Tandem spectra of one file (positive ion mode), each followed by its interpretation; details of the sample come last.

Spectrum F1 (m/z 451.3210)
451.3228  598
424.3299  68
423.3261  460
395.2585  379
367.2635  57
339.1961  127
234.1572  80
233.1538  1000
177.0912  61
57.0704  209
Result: Ion C30H43O3+, likely [M+H]+ of C30H42O3; structure open. Estimated probability 0.92. It comes off at 321 s.
Peak formulas, by exact mass: 57.0704: C4H9+ | 177.0912: C11H13O2+ | 233.1538: C15H21O2+ | 339.1961: C22H27O3+ | 367.2635: C25H35O2+ loss of C5H8O | 395.2585: C26H35O3+ loss of C4H8 | 423.3261: C29H43O2+ loss of CO | 451.3228: precursor
Candidates for C30H42O3 [M+H]+, with the chance of each: 0.39 CC(C)(C)C1=CC(=CC(=O)c2cc(C(C)(C)C)c(O)c(C(C)(C)C)c2)C=C(C(C)(C)C)C1=O | 0.06 CC(C)(C)c1cc2c(c(C(C)(C)C)c1)OC(=O)C2c1cc(C(C)(C)C)c(O)c(C(C)(C)C)c1 | 0.06 CC(C)(C)c1cc2c(c(C(C)(C)C)c1)OC1OC2Oc2c1cc(C(C)(C)C)cc2C(C)(C)C | 0.49 not listed

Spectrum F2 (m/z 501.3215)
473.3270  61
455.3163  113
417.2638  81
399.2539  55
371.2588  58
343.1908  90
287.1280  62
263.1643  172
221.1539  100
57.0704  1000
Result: The ion is C30H45O6+. Estimated probability 0.93. It comes off at 320 s.
Peak formulas, by exact mass: 57.0704: C4H9+ | 221.1539: C14H21O2+ | 263.1643: C16H23O3+ | 287.1280: C17H19O4+ | 343.1908: C21H27O4+ | 371.2588: C24H35O3+ | 399.2539: C25H35O4+ | 417.2638: C25H37O5+ loss of C5H8O | 455.3163: C29H43O4+ loss of CH2O2 | 473.3270: C29H45O5+ loss of CO

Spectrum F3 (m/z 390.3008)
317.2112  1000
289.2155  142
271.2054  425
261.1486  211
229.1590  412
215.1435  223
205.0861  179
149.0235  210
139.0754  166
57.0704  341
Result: The ion is C24H40NO3+. Estimated probability 0.99. It comes off at 331 s.
Peak formulas, by exact mass: 57.0704: C4H9+ | 139.0754: C8H11O2+ | 149.0235: C8H5O3+ | 205.0861: C12H13O3+ | 215.1435: C15H19O+ | 229.1590: C16H21O+ | 261.1486: C16H21O3+ | 271.2054: C19H27O+ | 289.2155: C19H29O2+ | 317.2112: C20H29O3+ loss of C4H11N

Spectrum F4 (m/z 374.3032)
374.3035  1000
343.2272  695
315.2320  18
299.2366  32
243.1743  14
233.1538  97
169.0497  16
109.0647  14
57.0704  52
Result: Not annotated. It comes off at 310 s.

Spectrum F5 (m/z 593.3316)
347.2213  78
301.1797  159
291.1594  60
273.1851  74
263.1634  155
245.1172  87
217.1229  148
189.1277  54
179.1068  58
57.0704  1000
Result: The ion is C32H49O10+. Estimated probability 0.93. It comes off at 301 s.
Peak formulas, by exact mass: 57.0704: C4H9+ | 179.1068: C11H15O2+ | 189.1277: C13H17O+ | 217.1229: C14H17O2+ | 245.1172: C15H17O3+ | 263.1634: C16H23O3+ | 273.1851: C18H25O2+ | 291.1594: C17H23O4+ | 301.1797: C19H25O3+ | 347.2213: C21H31O4+

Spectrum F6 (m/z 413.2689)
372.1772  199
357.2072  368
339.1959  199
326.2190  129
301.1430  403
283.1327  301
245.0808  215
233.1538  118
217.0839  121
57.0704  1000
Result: Ion formula probably C26H37O4+. Estimated probability 0.83. It comes off at 321 s.
Peak formulas, by exact mass: 57.0704: C4H9+ | 233.1538: C15H21O2+ | 245.0808: C14H13O4+ | 283.1327: C18H19O3+ | 301.1430: C18H21O4+ | 339.1959: C22H27O3+ loss of C4H10O | 357.2072: C22H29O4+ loss of C4H8

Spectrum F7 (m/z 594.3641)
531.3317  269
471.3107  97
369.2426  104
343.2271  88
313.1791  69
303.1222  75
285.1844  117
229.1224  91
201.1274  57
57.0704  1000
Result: Ion C32H52NO9+, likely [M+NH4]+ of C32H48O9; structure open. Estimated probability 0.97. It comes off at 304 s.
Peak formulas, by exact mass: 57.0704: C4H9+ | 201.1274: C14H17O+ | 229.1224: C15H17O2+ | 285.1844: C19H25O2+ | 303.1222: C17H19O5+ | 313.1791: C20H25O3+ | 343.2271: C22H31O3+ | 369.2426: C24H33O3+ | 471.3107: C29H43O5+ | 531.3317: C31H47O7+ loss of CH5NO2

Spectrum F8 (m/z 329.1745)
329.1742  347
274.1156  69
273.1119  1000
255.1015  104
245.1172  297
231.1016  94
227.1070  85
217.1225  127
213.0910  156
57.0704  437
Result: The ion is C20H25O4+. Estimated probability 1.00. It comes off at 309 s.
Peak formulas, by exact mass: 57.0704: C4H9+ | 213.0910: C14H13O2+ | 217.1225: C14H17O2+ | 227.1070: C15H15O2+ | 231.1016: C14H15O3+ loss of C6H10O | 245.1172: C15H17O3+ loss of C5H8O | 255.1015: C16H15O3+ loss of C4H10O | 273.1119: C16H17O4+ loss of C4H8 | 329.1742: precursor

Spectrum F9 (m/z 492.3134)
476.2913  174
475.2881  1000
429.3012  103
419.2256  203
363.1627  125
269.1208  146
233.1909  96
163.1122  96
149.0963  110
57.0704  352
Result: Ion C28H46NO4S+, likely [M+NH4]+ of C28H42O4S; structure open. Estimated probability 0.95. It comes off at 316 s.
Peak formulas, by exact mass: 57.0704: C4H9+ | 149.0963: C10H13O+ | 163.1122: C11H15O+ | 233.1909: C16H25O+ | 269.1208: C14H21O3S+ | 363.1627: C20H27O4S+ | 419.2256: C24H35O4S+ loss of C4H11N | 475.2881: C28H43O4S+ loss of NH3
Candidates for C28H42O4S [M+NH4]+, with the chance of each: 0.35 CC(C)(C)c1cc(S(=O)(=O)c2cc(C(C)(C)C)c(O)c(C(C)(C)C)c2)cc(C(C)(C)C)c1O | 0.65 not listed

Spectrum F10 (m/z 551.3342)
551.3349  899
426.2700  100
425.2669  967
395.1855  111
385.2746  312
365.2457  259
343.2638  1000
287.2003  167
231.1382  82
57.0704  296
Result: Ion C32H48NaO6+, likely [M+Na]+ of C32H48O6; structure open. Estimated probability 0.96. It comes off at 335 s.
Peak formulas, by exact mass: 57.0704: C4H9+ | 231.1382: C15H19O2+ | 287.2003: C19H27O2+ | 343.2638: C23H35O2+ | 385.2746: C25H37O3+ | 395.1855: C22H28NaO5+ | 551.3349: precursor

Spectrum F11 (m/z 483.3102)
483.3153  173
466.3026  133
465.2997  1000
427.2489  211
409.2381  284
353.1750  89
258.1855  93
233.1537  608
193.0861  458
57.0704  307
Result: Formula only (level 4): ion C30H43O5+; adduct uncertain. It comes off at 337 s.
Peak formulas, by exact mass: 57.0704: C4H9+ | 193.0861: C11H13O3+ | 233.1537: C15H21O2+ | 353.1750: C22H25O4+ | 409.2381: C26H33O4+ loss of C4H10O | 427.2489: C26H35O5+ loss of C4H8 | 465.2997: C30H41O4+ loss of H2O | 483.3153: precursor

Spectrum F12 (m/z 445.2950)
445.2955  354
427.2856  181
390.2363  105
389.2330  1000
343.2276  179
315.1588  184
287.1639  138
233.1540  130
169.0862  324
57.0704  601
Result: The ion is C27H41O5+. Estimated probability 1.00. It comes off at 324 s.
Peak formulas, by exact mass: 57.0704: C4H9+ | 169.0862: C9H13O3+ | 233.1540: C15H21O2+ | 287.1639: C18H23O3+ | 315.1588: C19H23O4+ | 343.2276: C22H31O3+ | 389.2330: C23H33O5+ loss of C4H8 | 427.2856: C27H39O4+ loss of H2O | 445.2955: precursor

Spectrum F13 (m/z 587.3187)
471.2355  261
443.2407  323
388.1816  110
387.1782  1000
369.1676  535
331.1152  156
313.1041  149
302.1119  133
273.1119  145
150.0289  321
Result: Ion C31H48NaO9+, likely [M+Na]+ of C31H48O9; structure open. Estimated probability 0.97. It comes off at 338 s.
Peak formulas, by exact mass: 273.1119: C16H17O4+ | 302.1119: C15H19NaO5+• | 313.1041: C16H18NaO5+ | 331.1152: C16H20NaO6+ | 369.1676: C20H26NaO5+ | 471.2355: C25H36NaO7+

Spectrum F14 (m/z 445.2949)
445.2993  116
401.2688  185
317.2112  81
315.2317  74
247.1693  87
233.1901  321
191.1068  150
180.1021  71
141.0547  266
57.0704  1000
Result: The ion is C27H41O5+. Estimated probability 0.94. It comes off at 304 s.
Peak formulas, by exact mass: 57.0704: C4H9+ | 141.0547: C7H9O3+ | 191.1068: C12H15O2+ | 233.1901: C16H25O+ | 247.1693: C16H23O2+ | 315.2317: C21H31O2+ | 317.2112: C20H29O3+ | 401.2688: C25H37O4+ loss of C2H4O | 445.2993: precursor

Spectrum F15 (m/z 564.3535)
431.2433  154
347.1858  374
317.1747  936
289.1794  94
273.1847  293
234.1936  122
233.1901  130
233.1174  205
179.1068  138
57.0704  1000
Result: Ion C31H50NO8+, likely [M+NH4]+ of C31H46O8; structure open. Estimated probability 0.96. It comes off at 330 s.
Peak formulas, by exact mass: 57.0704: C4H9+ | 179.1068: C11H15O2+ | 233.1174: C14H17O3+ | 233.1901: C16H25O+ | 273.1847: C18H25O2+ | 289.1794: C18H25O3+ | 317.1747: C19H25O4+ | 347.1858: C20H27O5+ | 431.2433: C25H35O6+

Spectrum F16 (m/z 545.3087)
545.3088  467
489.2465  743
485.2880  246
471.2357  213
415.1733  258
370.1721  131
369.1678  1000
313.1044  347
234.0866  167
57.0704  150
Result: Ion C29H46NaO8+, likely [M+Na]+ of C29H46O8; structure open. Estimated probability 0.97. It comes off at 324 s.
Peak formulas, by exact mass: 57.0704: C4H9+ | 234.0866: C11H15NaO4+• | 313.1044: C16H18NaO5+ | 369.1678: C20H26NaO5+ | 415.1733: C21H28NaO7+ | 471.2357: C25H36NaO7+ loss of C4H10O | 485.2880: C27H42NaO6+ loss of C2H4O2 | 489.2465: C25H38NaO8+ loss of C4H8 | 545.3088: precursor

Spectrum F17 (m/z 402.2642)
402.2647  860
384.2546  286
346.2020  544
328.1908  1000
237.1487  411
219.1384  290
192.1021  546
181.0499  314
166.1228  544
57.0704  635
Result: Ion C24H36NO4+, likely [M+H]+ of C24H35NO4; structure open. Estimated probability 0.98. It comes off at 318 s.
Peak formulas, by exact mass: 57.0704: C4H9+ | 166.1228: C10H16NO+ | 181.0499: C9H9O4+ | 192.1021: C11H14NO2+ | 219.1384: C14H19O2+ | 237.1487: C14H21O3+ | 328.1908: C20H26NO3+ loss of C4H10O | 346.2020: C20H28NO4+ loss of C4H8 | 384.2546: C24H34NO3+ loss of H2O | 402.2647: precursor

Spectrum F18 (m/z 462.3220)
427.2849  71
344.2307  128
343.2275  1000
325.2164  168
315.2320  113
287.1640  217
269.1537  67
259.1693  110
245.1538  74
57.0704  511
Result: Ion C27H44NO5+, likely [M+NH4]+ of C27H40O5; structure open. Estimated probability 0.97. It comes off at 317 s.
Peak formulas, by exact mass: 57.0704: C4H9+ | 245.1538: C16H21O2+ | 259.1693: C17H23O2+ | 287.1640: C18H23O3+ | 315.2320: C21H31O2+ | 343.2275: C22H31O3+ | 427.2849: C27H39O4+ loss of H2O + NH3

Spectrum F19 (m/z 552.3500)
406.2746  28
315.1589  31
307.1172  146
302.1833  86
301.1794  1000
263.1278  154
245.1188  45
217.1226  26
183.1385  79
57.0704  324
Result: No annotation. It comes off at 307 s.

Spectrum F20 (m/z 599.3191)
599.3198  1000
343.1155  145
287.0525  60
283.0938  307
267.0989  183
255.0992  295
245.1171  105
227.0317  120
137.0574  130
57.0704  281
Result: Ion C32H48NaO9+, likely [M+Na]+ of C32H48O9; structure open. Estimated probability 0.96. It comes off at 304 s.
Peak formulas, by exact mass: 57.0704: C4H9+ | 137.0574: C6H10NaO2+ | 227.0317: C11H8NaO4+ | 245.1171: C15H17O3+ | 255.0992: C14H16NaO3+ | 267.0989: C15H16NaO3+ | 283.0938: C15H16NaO4+ | 287.0525: C13H12NaO6+ | 343.1155: C17H20NaO6+ | 599.3198: precursor

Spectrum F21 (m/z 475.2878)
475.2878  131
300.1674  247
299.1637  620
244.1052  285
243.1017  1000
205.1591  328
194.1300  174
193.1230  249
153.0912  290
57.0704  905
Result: The ion is C28H43O4S+. Another ion of the same compound would help confirm this. Estimated probability 0.95. It comes off at 317 s.
Peak formulas, by exact mass: 57.0704: C4H9+ | 153.0912: C9H13O2+ | 193.1230: C12H17O2+ | 194.1300: C12H18O2+• | 205.1591: C14H21O+ | 243.1017: C15H15O3+ | 299.1637: C19H23O3+ | 475.2878: precursor

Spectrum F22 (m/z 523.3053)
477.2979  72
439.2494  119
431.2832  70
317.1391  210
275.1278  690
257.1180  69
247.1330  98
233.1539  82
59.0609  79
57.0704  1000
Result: Ion formula probably C32H43O6+. Estimated probability 0.67. It comes off at 315 s.
Peak formulas, by exact mass: 57.0704: C4H9+ | 233.1539: C15H21O2+ | 247.1330: C15H19O3+ | 257.1180: C16H17O3+ | 275.1278: C16H19O4+ | 317.1391: C18H21O5+ | 439.2494: C27H35O5+ loss of C5H8O | 477.2979: C31H41O4+ loss of CH2O2

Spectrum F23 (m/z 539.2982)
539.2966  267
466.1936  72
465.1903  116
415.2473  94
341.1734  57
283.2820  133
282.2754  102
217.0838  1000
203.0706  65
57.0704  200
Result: Ion C30H44NaO7+, likely [M+Na]+ of C30H44O7; structure open. Another ion of the same compound would help confirm this. Estimated probability 0.90. It comes off at 311 s.
Peak formulas, by exact mass: 57.0704: C4H9+ | 203.0706: C12H11O3+ | 217.0838: C11H14NaO3+ | 539.2966: precursor

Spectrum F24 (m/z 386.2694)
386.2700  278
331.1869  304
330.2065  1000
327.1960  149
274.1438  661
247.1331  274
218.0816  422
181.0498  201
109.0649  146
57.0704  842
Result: Ion C24H36NO3+, likely [M+H]+ of C24H35NO3; structure open. Estimated probability 0.91. It comes off at 318 s.
Peak formulas, by exact mass: 57.0704: C4H9+ | 109.0649: C7H9O+ | 218.0816: C12H12NO3+ | 247.1331: C15H19O3+ | 274.1438: C16H20NO3+ | 327.1960: C21H27O3+ loss of C3H9N | 330.2065: C20H28NO3+ loss of C4H8 | 386.2700: precursor

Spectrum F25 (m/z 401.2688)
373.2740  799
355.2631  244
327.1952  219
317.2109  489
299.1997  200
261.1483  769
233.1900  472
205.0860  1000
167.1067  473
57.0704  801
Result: The ion is C25H37O4+. Estimated probability 0.99. It comes off at 304 s.
Peak formulas, by exact mass: 57.0704: C4H9+ | 167.1067: C10H15O2+ | 205.0860: C12H13O3+ | 233.1900: C16H25O+ | 261.1483: C16H21O3+ | 299.1997: C20H27O2+ | 317.2109: C20H29O3+ loss of C5H8O | 327.1952: C21H27O3+ loss of C4H10O | 355.2631: C24H35O2+ loss of CH2O2 | 373.2740: C24H37O3+ loss of CO

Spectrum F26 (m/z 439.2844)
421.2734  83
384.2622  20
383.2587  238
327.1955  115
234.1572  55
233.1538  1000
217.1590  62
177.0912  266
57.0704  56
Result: Ion formula probably C28H39O4+. Estimated probability 0.80. It comes off at 339 s.
Peak formulas, by exact mass: 57.0704: C4H9+ | 177.0912: C11H13O2+ | 217.1590: C15H21O+ | 233.1538: C15H21O2+ | 327.1955: C21H27O3+ | 383.2587: C25H35O3+ loss of C3H4O | 421.2734: C28H37O3+ loss of H2O

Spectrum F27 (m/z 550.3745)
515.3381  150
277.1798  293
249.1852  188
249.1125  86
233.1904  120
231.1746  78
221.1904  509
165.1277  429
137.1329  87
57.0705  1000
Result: Ion C31H52NO7+, likely [M+NH4]+ of C31H48O7; structure open. Estimated probability 0.93. It comes off at 321 s.
Peak formulas, by exact mass: 57.0705: C4H9+ | 137.1329: C10H17+ | 165.1277: C11H17O+ | 221.1904: C15H25O+ | 231.1746: C16H23O+ | 233.1904: C16H25O+ | 249.1125: C14H17O4+ | 249.1852: C16H25O2+ | 277.1798: C17H25O3+ | 515.3381: C31H47O6+ loss of H2O + NH3

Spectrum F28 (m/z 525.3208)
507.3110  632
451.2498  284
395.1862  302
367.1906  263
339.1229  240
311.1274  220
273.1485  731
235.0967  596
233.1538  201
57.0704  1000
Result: Ion formula probably C32H45O6+. Estimated probability 0.80. It comes off at 310 s.
Peak formulas, by exact mass: 57.0704: C4H9+ | 233.1538: C15H21O2+ | 235.0967: C13H15O4+ | 273.1485: C17H21O3+ | 311.1274: C19H19O4+ | 339.1229: C20H19O5+ | 367.1906: C23H27O4+ | 395.1862: C24H27O5+ | 451.2498: C28H35O5+ loss of C4H10O | 507.3110: C32H43O5+ loss of H2O

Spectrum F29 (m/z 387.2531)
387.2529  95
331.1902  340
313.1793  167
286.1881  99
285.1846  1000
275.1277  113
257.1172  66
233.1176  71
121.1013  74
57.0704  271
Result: The ion is C24H35O4+. Estimated probability 0.94. It comes off at 309 s.
Peak formulas, by exact mass: 57.0704: C4H9+ | 121.1013: C9H13+ | 233.1176: C14H17O3+ | 257.1172: C16H17O3+ | 275.1277: C16H19O4+ | 285.1846: C19H25O2+ | 313.1793: C20H25O3+ loss of C4H10O | 331.1902: C20H27O4+ loss of C4H8 | 387.2529: precursor

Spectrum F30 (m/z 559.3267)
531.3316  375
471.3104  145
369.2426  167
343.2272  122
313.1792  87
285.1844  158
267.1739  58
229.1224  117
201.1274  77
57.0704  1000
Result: The ion is C32H47O8+. Estimated probability 0.97. It comes off at 305 s.
Peak formulas, by exact mass: 57.0704: C4H9+ | 201.1274: C14H17O+ | 229.1224: C15H17O2+ | 267.1739: C19H23O+ | 285.1844: C19H25O2+ | 313.1792: C20H25O3+ | 343.2272: C22H31O3+ | 369.2426: C24H33O3+ | 471.3104: C29H43O5+ loss of C3H4O3 | 531.3316: C31H47O7+ loss of CO

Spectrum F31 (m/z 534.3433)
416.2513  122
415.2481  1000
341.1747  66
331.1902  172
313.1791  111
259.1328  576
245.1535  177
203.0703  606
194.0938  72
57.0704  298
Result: Ion C30H48NO7+, likely [M+NH4]+ of C30H44O7; structure open. Estimated probability 0.97. It comes off at 309 s.
Peak formulas, by exact mass: 57.0704: C4H9+ | 203.0703: C12H11O3+ | 245.1535: C16H21O2+ | 259.1328: C16H19O3+ | 313.1791: C20H25O3+ | 331.1902: C20H27O4+ | 415.2481: C25H35O5+

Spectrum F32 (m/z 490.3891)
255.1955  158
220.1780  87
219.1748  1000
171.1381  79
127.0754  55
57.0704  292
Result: The ion is C30H52NO4+. Likely class: Benzene and substituted derivatives. Estimated probability 0.92. It comes off at 335 s.
Peak formulas, by exact mass: 57.0704: C4H9+ | 127.0754: C7H11O2+ | 171.1381: C10H19O2+ | 219.1748: C15H23O+ | 255.1955: C15H27O3+

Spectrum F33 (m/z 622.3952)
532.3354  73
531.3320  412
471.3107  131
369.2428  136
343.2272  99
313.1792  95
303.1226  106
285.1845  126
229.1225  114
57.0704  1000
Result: Ion C34H56NO9+, likely [M+NH4]+ of C34H52O9; structure open. Estimated probability 0.98. It comes off at 305 s.
Peak formulas, by exact mass: 57.0704: C4H9+ | 229.1225: C15H17O2+ | 285.1845: C19H25O2+ | 303.1226: C17H19O5+ | 313.1792: C20H25O3+ | 343.2272: C22H31O3+ | 369.2428: C24H33O3+ | 471.3107: C29H43O5+ | 531.3320: C31H47O7+ loss of C3H9NO2

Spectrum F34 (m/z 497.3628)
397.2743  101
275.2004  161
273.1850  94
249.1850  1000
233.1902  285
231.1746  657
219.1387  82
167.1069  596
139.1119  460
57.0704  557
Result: The ion is C32H49O4+. Estimated probability 0.94. It comes off at 335 s.
Peak formulas, by exact mass: 57.0704: C4H9+ | 139.1119: C9H15O+ | 167.1069: C10H15O2+ | 219.1387: C14H19O2+ | 231.1746: C16H23O+ | 233.1902: C16H25O+ | 249.1850: C16H25O2+ | 273.1850: C18H25O2+ | 275.2004: C18H27O2+ | 397.2743: C26H37O3+

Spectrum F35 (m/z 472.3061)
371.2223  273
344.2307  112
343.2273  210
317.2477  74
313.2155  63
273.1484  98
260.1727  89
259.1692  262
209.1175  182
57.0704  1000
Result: Ion C28H42NO5+, likely [M+NH4]+ of C28H38O5; structure open. Estimated probability 0.91. It comes off at 327 s.
Peak formulas, by exact mass: 57.0704: C4H9+ | 209.1175: C12H17O3+ | 259.1692: C17H23O2+ | 273.1484: C17H21O3+ | 313.2155: C21H29O2+ | 317.2477: C21H33O2+ | 343.2273: C22H31O3+ | 371.2223: C23H31O4+

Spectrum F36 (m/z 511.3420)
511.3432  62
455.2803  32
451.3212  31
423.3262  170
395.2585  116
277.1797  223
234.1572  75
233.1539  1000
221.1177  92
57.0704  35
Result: Ion C32H47O5+, likely [M+H]+ of C32H46O5; structure open. Estimated probability 0.93. It comes off at 323 s.
Peak formulas, by exact mass: 221.1177: C13H17O3+ | 233.1539: C15H21O2+ | 277.1797: C17H25O3+ | 395.2585: C26H35O3+ | 423.3262: C29H43O2+ loss of C3H4O3 | 511.3432: precursor

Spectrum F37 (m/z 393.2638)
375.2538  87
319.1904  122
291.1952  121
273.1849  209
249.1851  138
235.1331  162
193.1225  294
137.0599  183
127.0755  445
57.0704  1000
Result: The ion is C23H37O5+. Estimated probability 0.96. It comes off at 328 s.
Peak formulas, by exact mass: 57.0704: C4H9+ | 127.0755: C7H11O2+ | 137.0599: C8H9O2+ | 193.1225: C12H17O2+ | 235.1331: C14H19O3+ | 249.1851: C16H25O2+ | 273.1849: C18H25O2+ | 291.1952: C18H27O3+ | 319.1904: C19H27O4+ loss of C4H10O | 375.2538: C23H35O4+ loss of H2O

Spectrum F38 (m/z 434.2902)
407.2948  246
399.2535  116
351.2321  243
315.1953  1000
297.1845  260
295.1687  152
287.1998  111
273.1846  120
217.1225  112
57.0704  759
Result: Ion C25H40NO5+, likely [M+NH4]+ of C25H36O5; structure open. Estimated probability 0.97. It comes off at 303 s.
Peak formulas, by exact mass: 57.0704: C4H9+ | 217.1225: C14H17O2+ | 273.1846: C18H25O2+ | 287.1998: C19H27O2+ | 315.1953: C20H27O3+ | 351.2321: C24H31O2+ loss of CH9NO3 | 399.2535: C25H35O4+ loss of H2O + NH3

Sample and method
Source given for the study: environmental samples
MS platform: Q Exactive
Preparation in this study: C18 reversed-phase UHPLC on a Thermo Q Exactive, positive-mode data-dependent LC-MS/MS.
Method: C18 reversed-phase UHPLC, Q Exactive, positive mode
Data set: EMP 500 Metabolomics
